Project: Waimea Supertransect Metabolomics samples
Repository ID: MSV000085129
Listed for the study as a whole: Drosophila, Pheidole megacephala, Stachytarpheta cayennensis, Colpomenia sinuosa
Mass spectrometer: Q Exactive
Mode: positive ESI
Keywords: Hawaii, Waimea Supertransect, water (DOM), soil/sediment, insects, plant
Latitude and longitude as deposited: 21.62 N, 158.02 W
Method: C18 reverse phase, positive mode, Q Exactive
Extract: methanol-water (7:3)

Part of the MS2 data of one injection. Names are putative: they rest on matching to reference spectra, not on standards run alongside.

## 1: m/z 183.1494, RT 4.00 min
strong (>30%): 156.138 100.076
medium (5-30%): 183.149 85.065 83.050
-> The ion is C10H19N2O+. Estimated probability 0.99.
Peak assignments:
83.050: C5H7O+
85.065: C5H9O+ (loss of C5H10N2)
100.076: C5H10NO+ (loss of C5H9N)
156.138: C9H18NO+ (loss of HCN)
183.149: C10H19N2O+ precursor

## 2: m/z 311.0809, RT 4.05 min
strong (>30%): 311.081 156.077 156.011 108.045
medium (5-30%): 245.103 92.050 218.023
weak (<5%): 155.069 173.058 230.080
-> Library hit: Sulfadimethoxine; C12H14N4O4S; [M+H]+; COc1cc(NS(=O)(=O)c2ccc(N)cc2)nc(OC)n1. (Benzenoids / Benzene and substituted derivatives).
Peak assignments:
92.050: C6H6N+ from *c1ccc(N)cc1
108.045: C6H6NO+
156.011: C6H6NO2S+ from *S(=O)(=O)c1ccc(N)cc1
156.077: C6H10N3O2+ from *Nc1cc(OC)nc(OC)n1
218.023: C6H8N3O4S+ from *S(=O)(=O)Nc1cc(OC)nc(OC)n1
245.103: C12H13N4O2+ (loss of H2O2S)
311.081: C12H15N4O4S+ precursor

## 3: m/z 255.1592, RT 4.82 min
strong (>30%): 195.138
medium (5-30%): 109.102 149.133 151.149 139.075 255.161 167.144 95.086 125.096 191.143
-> Ion C14H23O4+, likely [M+H]+ of C14H22O4; structure open. Estimated probability 0.91.
Peak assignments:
95.086: C7H11+
109.102: C8H13+
125.096: C8H13O+
139.075: C8H11O2+
149.133: C11H17+
151.149: C11H19+
167.144: C11H19O+ (loss of C3H4O3)
191.143: C13H19O+ (loss of CH2O2 + H2O)
195.138: C12H19O2+ (loss of C2H4O2)
255.161: C14H23O4+ precursor

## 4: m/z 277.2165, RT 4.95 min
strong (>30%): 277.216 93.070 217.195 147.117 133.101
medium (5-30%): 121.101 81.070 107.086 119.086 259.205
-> The ion is C18H29O2+. Estimated probability 1.00.
Peak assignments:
81.070: C6H9+
93.070: C7H9+
107.086: C8H11+
119.086: C9H11+
121.101: C9H13+
133.101: C10H13+
147.117: C11H15+
217.195: C16H25+ (loss of C2H4O2)
277.216: C18H29O2+ precursor

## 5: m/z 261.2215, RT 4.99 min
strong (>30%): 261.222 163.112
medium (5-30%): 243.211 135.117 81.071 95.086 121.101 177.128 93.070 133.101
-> The ion is C18H29O+. Estimated probability 1.00.
Peak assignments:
81.071: C6H9+
93.070: C7H9+
95.086: C7H11+
121.101: C9H13+
133.101: C10H13+
135.117: C10H15+
163.112: C11H15O+ (loss of C7H14)
177.128: C12H17O+ (loss of C6H12)
243.211: C18H27+ (loss of H2O)
261.222: C18H29O+ precursor

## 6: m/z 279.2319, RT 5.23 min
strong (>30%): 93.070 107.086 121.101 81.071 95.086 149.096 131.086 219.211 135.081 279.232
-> The ion is C18H31O2+. Class: Fatty Acyls. Estimated probability 1.00.
Peak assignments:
81.071: C6H9+
93.070: C7H9+
95.086: C7H11+
107.086: C8H11+
121.101: C9H13+
131.086: C10H11+
135.081: C9H11O+
149.096: C10H13O+
219.211: C16H27+ (loss of C2H4O2)
279.232: C18H31O2+ precursor

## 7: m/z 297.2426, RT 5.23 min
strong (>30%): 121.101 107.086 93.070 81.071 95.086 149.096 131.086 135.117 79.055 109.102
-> The ion is C18H33O3+. Estimated probability 1.00.
Peak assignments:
79.055: C6H7+
81.071: C6H9+
93.070: C7H9+
95.086: C7H11+
107.086: C8H11+
109.102: C8H13+
121.101: C9H13+
131.086: C10H11+
135.117: C10H15+
149.096: C10H13O+

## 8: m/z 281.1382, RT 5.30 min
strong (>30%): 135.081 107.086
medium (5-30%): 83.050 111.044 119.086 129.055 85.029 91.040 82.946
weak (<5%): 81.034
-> The ion is C15H21O5+. Estimated probability 0.99.
Structure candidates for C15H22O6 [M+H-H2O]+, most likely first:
Cc1ccc(C2OC(CO)C(O)C(C(O)CO)O2)cc1C (9%)
Cc1ccc(C2OCC(O)C(C(O)C(O)CO)O2)c(C)c1 (5%)
other (86%)
Peak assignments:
81.034: C5H5O+
83.050: C5H7O+
85.029: C4H5O2+
91.040: C3H7O3+
107.086: C8H11+
111.044: C6H7O2+
119.086: C9H11+
129.055: C6H9O3+
135.081: C9H11O+

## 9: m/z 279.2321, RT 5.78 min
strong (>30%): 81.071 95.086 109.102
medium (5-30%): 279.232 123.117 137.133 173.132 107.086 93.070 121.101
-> FA 18:3, C18H30O2, [M+H]+ (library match).
Peak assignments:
81.071: C6H9+
93.070: C7H9+
95.086: C7H11+
107.086: C8H11+
109.102: C8H13+
121.101: C9H13+
123.117: C9H15+
137.133: C10H17+
279.232: C18H31O2+ precursor

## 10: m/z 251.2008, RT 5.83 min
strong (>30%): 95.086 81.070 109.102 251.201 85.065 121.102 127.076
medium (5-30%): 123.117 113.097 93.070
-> The ion is C16H27O2+. Estimated probability 1.00.
Peak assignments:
81.070: C6H9+
85.065: C5H9O+
93.070: C7H9+
95.086: C7H11+
109.102: C8H13+
113.097: C7H13O+
121.102: C9H13+
123.117: C9H15+
127.076: C7H11O2+
251.201: C16H27O2+ precursor

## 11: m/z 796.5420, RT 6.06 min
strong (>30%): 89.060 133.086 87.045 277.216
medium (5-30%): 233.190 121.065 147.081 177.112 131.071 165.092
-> Ion C40H78NO14+, likely [M+NH4]+ of C40H74O14; structure open. Estimated probability 0.95.
Structure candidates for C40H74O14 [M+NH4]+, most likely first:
Triton X-100.13, CC(C)(C)CC(C)(C)c1ccc(OCCOCCOCCOCCOCCOCCOCCOCCOCCOCCOCCOCCOCCO)cc1 (48%)
CCCCCCCCc1ccc(OCCOCCOCCOCCOCCOCCOCCOCCOCCOCCOCCOCCOCCO)cc1 (15%)
other (37%)
Peak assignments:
87.045: C4H7O2+
89.060: C4H9O2+
121.065: C8H9O+
131.071: C6H11O3+
133.086: C6H13O3+
147.081: C10H11O+
165.092: C10H13O2+
177.112: C8H17O4+
233.190: C16H25O+

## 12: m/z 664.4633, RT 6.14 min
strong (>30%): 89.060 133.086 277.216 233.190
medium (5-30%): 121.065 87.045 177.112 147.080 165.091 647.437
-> Ion C34H66NO11+, likely [M+NH4]+ of C34H62O11; structure open. Estimated probability 0.99.
Structure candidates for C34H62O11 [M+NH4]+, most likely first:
Oxtoxynol-10, CC(C)(C)CC(C)(C)c1ccc(OCCOCCOCCOCCOCCOCCOCCOCCOCCOCCO)cc1 (48%)
CCCCCCCCc1ccc(OCCOCCOCCOCCOCCOCCOCCOCCOCCOCCO)cc1 (10%)
other (42%)
Peak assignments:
87.045: C4H7O2+
89.060: C4H9O2+
121.065: C8H9O+
133.086: C6H13O3+
147.080: C10H11O+
165.091: C10H13O2+
177.112: C8H17O4+
233.190: C16H25O+
647.437: C34H63O11+ (loss of NH3)

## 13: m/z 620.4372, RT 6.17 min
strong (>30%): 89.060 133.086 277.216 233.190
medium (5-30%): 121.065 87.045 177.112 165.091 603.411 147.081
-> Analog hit: Nonoxynol-9 | CCCCCCCCCc1ccc(OCCOCCOCCOCCOCCOCCOCCOCCOCCO)cc1 | [M+NH4]+ | delta -14.0157 | -CH2. That gives C32H58O10 ([M+NH4]+). Suggests one CH2 fewer (demethylated form or lower homolog). The formula is firmer than the structure.
Peak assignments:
87.045: C4H7O2+
89.060: C4H9O2+
121.065: C8H9O+
133.086: C6H13O3+
147.081: C10H11O+
165.091: C10H13O2+
177.112: C8H17O4+
233.190: C16H25O+
277.216: C18H29O2+
603.411: C32H59O10+ (loss of NH3)

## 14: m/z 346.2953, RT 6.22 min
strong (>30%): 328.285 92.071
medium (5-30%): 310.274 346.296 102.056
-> Ion C19H40NO4+, likely [M+H]+ of C19H39NO4; structure open. Estimated probability 1.00.
Structure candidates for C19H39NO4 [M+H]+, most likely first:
CCCCCCCCCCCCCCC(O)C(=O)NC(CO)CO (in silico) (14%)
other (86%)
Peak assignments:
92.071: C3H10NO2+
102.056: C4H8NO2+
328.285: C19H38NO3+ (loss of H2O)
346.296: C19H40NO4+ precursor

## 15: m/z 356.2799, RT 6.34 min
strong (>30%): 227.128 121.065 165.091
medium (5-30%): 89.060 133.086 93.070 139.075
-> The ion is C20H38NO4+. Class: Benzene and substituted derivatives. Estimated probability 1.00.
Peak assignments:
93.070: C7H9+
121.065: C8H9O+
139.075: C8H11O2+
165.091: C10H13O2+
227.128: C12H19O4+

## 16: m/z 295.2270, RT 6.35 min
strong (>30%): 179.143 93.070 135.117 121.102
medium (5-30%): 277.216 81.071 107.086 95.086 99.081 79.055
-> Ion C18H31O3+, likely [M+H]+ of C18H30O3; structure open. Estimated probability 0.93.
Peak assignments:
79.055: C6H7+
81.071: C6H9+
93.070: C7H9+
95.086: C7H11+
99.081: C6H11O+
107.086: C8H11+
121.102: C9H13+
135.117: C10H15+
179.143: C12H19O+
277.216: C18H29O2+ (loss of H2O)

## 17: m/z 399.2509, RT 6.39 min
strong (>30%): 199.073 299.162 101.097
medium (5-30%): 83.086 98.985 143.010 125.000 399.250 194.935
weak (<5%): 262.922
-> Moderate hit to Tri(butoxyethyl)phosphate, CCCCOCCOP(=O)(OCCOCCCC)OCCOCCCC; C18H39O7P as [M+H]+. The formula is firmer than the structure. (Organic acids and derivatives > Organic phosphoric acids and derivatives).
Peak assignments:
83.086: C6H11+
98.985: H4O4P+
101.097: C6H13O+
125.000: C2H6O4P+
143.010: C2H8O5P+
199.073: C6H16O5P+
299.162: C12H28O6P+
399.250: C18H40O7P+ precursor

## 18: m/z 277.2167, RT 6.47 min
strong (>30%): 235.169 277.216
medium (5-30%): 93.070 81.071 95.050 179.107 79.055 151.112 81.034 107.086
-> The ion is C18H29O2+. Estimated probability 1.00.
Peak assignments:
79.055: C6H7+
81.034: C5H5O+
81.071: C6H9+
93.070: C7H9+
95.050: C6H7O+
107.086: C8H11+
151.112: C10H15O+
179.107: C11H15O2+ (loss of C7H14)
235.169: C15H23O2+ (loss of C3H6)
277.216: C18H29O2+ precursor

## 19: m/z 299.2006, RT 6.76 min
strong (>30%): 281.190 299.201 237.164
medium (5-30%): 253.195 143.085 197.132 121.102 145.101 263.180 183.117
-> The ion is C20H27O2+. Estimated probability 1.00.
Structure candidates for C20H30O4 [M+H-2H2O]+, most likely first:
C=C1C2CC(O)C3C4(C)CCC(=O)C(C)(C)C4CC(O)C3(C2)C1O (10%)
other (90%)
Peak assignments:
121.102: C9H13+
143.085: C11H11+
145.101: C11H13+
183.117: C14H15+
197.132: C15H17+
237.164: C18H21+ (loss of C2H6O2)
253.195: C19H25+ (loss of CH2O2)
263.180: C20H23+ (loss of 2 H2O)
281.190: C20H25O+ (loss of H2O)
299.201: C20H27O2+ precursor

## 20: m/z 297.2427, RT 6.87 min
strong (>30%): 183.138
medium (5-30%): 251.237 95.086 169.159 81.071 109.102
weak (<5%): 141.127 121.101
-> The ion is C18H33O3+. Estimated probability 0.99.
Peak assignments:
81.071: C6H9+
95.086: C7H11+
109.102: C8H13+
121.101: C9H13+
141.127: C9H17O+
169.159: C11H21O+
183.138: C11H19O2+

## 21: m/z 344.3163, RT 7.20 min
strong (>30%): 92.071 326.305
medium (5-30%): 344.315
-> Ion C20H42NO3+, likely [M+H]+ of C20H41NO3; structure open. Estimated probability 0.98.
Peak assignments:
92.071: C3H10NO2+
326.305: C20H40NO2+ (loss of H2O)
344.315: C20H42NO3+ precursor

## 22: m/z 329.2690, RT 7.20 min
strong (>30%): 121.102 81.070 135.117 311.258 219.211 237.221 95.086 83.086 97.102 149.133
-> Ion C19H37O4+, likely [M+H]+ of C19H36O4; structure open. Estimated probability 0.99.
Peak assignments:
81.070: C6H9+
83.086: C6H11+
95.086: C7H11+
97.102: C7H13+
121.102: C9H13+
135.117: C10H15+
149.133: C11H17+
219.211: C16H27+
237.221: C16H29O+ (loss of C3H8O3)

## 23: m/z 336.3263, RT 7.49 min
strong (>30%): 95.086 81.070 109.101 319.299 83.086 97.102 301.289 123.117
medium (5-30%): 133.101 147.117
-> Ion C22H42NO+, likely [M+H]+ of C22H41NO; structure open. Estimated probability 0.95.
Peak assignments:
81.070: C6H9+
83.086: C6H11+
95.086: C7H11+
97.102: C7H13+
109.101: C8H13+
123.117: C9H15+
133.101: C10H13+
147.117: C11H15+

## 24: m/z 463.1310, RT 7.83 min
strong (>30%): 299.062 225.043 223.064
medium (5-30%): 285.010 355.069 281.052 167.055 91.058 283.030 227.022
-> Level 2: C23H25F3N2O5S | [M+H-2H2O]+ | CC1CN(c2ccc(OC(F)(F)F)cc2)CC(C)N1S(=O)(=O)c1cccc2c1CC(C(=O)O)C2.
Peak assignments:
91.058: C4H11S+
281.052: C16H11NO2S+•
283.030: C15H9NO3S+•
299.062: C16H13NO3S+•
355.069: C19H10F3N2O2+

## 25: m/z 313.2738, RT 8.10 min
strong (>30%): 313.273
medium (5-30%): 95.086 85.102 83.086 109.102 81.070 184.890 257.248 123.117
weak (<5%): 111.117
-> The ion is C19H37O3+. Class: Glycerolipids. Estimated probability 1.00.
Peak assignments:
81.070: C6H9+
83.086: C6H11+
85.102: C6H13+
95.086: C7H11+
109.102: C8H13+
111.117: C8H15+
123.117: C9H15+
257.248: C16H33O2+ (loss of C3H4O)
313.273: C19H37O3+ precursor

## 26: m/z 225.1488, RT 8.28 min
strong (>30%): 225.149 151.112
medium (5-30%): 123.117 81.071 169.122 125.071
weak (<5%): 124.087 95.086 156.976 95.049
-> The ion is C13H21O3+. Estimated probability 0.99.
Peak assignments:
81.071: C6H9+
95.049: C6H7O+
95.086: C7H11+
123.117: C9H15+
151.112: C10H15O+ (loss of C3H6O2)
169.122: C10H17O2+ (loss of C3H4O)
225.149: C13H21O3+ precursor

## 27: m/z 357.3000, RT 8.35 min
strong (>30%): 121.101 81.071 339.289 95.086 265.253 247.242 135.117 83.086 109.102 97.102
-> Lipid MG 18:1 (C21H40O4, [M+H]+), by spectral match. (monoacylglycerol).
Peak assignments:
81.071: C6H9+
83.086: C6H11+
95.086: C7H11+
97.102: C7H13+
109.102: C8H13+
121.101: C9H13+
135.117: C10H15+
265.253: C18H33O+ (loss of C3H8O3)
339.289: C21H39O3+ (loss of H2O)

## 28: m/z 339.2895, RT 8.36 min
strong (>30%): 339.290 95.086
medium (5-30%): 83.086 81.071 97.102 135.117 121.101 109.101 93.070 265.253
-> The ion is C21H39O3+. Estimated probability 1.00.
Peak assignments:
81.071: C6H9+
83.086: C6H11+
93.070: C7H9+
95.086: C7H11+
97.102: C7H13+
109.101: C8H13+
121.101: C9H13+
135.117: C10H15+
265.253: C18H33O+ (loss of C3H6O2)
339.290: C21H39O3+ precursor

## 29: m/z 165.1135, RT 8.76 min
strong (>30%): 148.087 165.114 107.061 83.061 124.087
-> The ion is C8H13N4+. Estimated probability 1.00.
Peak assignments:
83.061: C4H7N2+ (loss of C4H6N2)
107.061: C6H7N2+ (loss of C2H6N2)
124.087: C6H10N3+ (loss of C2H3N)
148.087: C8H10N3+ (loss of NH3)
165.114: C8H13N4+ precursor

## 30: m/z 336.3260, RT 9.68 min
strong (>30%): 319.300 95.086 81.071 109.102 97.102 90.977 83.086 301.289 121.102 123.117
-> Ion C22H42NO+, likely [M+H]+ of C22H41NO; structure open. Estimated probability 0.94.
Peak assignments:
81.071: C6H9+
83.086: C6H11+
95.086: C7H11+
97.102: C7H13+
109.102: C8H13+
121.102: C9H13+
123.117: C9H15+
319.300: C22H39O+ (loss of NH3)
